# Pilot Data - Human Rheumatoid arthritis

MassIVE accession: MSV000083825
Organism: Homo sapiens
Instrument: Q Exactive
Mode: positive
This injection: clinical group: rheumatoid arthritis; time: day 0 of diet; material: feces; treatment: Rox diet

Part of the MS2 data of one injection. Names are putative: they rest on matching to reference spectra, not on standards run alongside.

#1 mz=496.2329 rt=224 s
95.0855 24 C7H11+
119.0855 12 C9H11+
123.0440 7 C7H7O2+
134.0602 6 C8H8NO+
162.0550 100 C9H8NO2+
164.0703 6 C9H10NO2+
178.0862 6 C10H12NO2+
316.1544 57 C18H22NO4+
318.1695 9 C18H24NO4+
496.2336 36 C28H34NO7+ precursor
Best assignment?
Precursor ion composition C28H34NO7+; no structure assigned.

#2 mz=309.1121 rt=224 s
107.0490 6 C7H7O+
119.0491 4 C8H7O+
121.0647 5 C8H9O+
131.0491 12 C9H7O+
147.0440 100 C9H7O2+
189.0546 5 C11H9O3+
225.0911 54 C15H13O2+
309.1121 16 C19H17O4+ precursor
What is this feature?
Level 2: Bisdemethoxycurcumin | C19H16O4 | [M+H]+ | O=C(C=Cc1ccc(O)cc1)CC(=O)C=Cc1ccc(O)cc1 Ambiguous: 5-hydroxy-1,7-bis(4-hydroxyphenyl)hepta-1,4,6-trien-3-one (O=C(C=Cc1ccc(O)cc1)C=C(O)C=Cc1ccc(O)cc1) fits too. Class: Phenylpropanoids and polyketides / Diarylheptanoids.

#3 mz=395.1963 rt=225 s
120.0807 5 C8H10N+
123.0439 3
124.0756 5 C7H10NO+
155.0706 3
212.1066 4 C14H14NO+
226.1221 5 C15H16NO+
271.1202 100 C16H17NO3+•
272.1281 23 C16H18NO3+
289.1543 3
395.1963 26 C23H27N2O4+ precursor
Best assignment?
Ion formula probably C23H27N2O4+.

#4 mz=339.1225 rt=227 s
119.0491 4 C8H7O+
131.0491 6 C9H7O+
145.0284 28 C9H5O2+
147.0440 73 C9H7O2+ coumaroyl acylium
149.0597 4 C9H9O2+
175.0753 9 C11H11O2+
177.0546 100 C10H9O3+ feruloyl acylium
223.0753 9 C15H11O2+
255.1017 24 C16H15O3+
339.1225 6 C20H19O5+ precursor
Annotation?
[M+H]+ of Demethoxycurcumin (C20H18O5); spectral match. COc1cc(C=CC(=O)CC(=O)C=Cc2ccc(O)cc2)ccc1O. Class: Phenylpropanoids and polyketides > Diarylheptanoids.

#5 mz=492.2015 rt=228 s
95.0855 22 C7H11+
119.0855 19 C9H11+
123.0440 18 C7H7O2+
137.0961 34 C9H13O+
296.0923 16 C17H14NO4+
310.0709 23 C17H12NO5+
338.1023 100 C19H16NO5+
364.0809 17 C20H14NO6+
432.1799 29 C26H26NO5+
474.1911 50 C28H28NO6+
Best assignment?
Ion formula C28H30NO7+; adduct and structure open.

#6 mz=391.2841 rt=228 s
81.0700 40 C6H9+
135.1167 56 C10H15+
147.1169 23 C11H15+
149.0235 25 C8H5O3+
161.1326 31 C12H17+
273.1847 25 C18H25O2+
309.2577 45 C23H33+
319.2420 27 C24H31+
337.2529 62 C24H33O+
355.2631 100 C24H35O2+
Best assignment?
Ion formula C24H39O4+; adduct and structure open. Class: Steroids and steroid derivatives.

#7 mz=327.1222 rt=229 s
107.0490 3
123.0440 100 C7H7O2+
137.0596 4
145.0650 3
147.0439 6 C9H7O2+
149.0601 6 C9H9O2+
163.0754 29 C10H11O2+
165.0546 18 C9H9O3+
205.0869 3
327.1226 5 C19H19O5+ precursor
What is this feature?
Ion formula C19H19O5+; adduct and structure open.

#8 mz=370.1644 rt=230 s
84.0445 3
137.0597 49 C8H9O2+
145.0284 24 C9H5O2+
146.0317 6
177.0546 100 C10H9O3+
178.0580 19
185.0600 3
220.0970 7 C12H14NO3+
286.1156 2
370.1653 31 C21H24NO5+ precursor
What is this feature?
Ion formula C21H24NO5+; adduct and structure open.
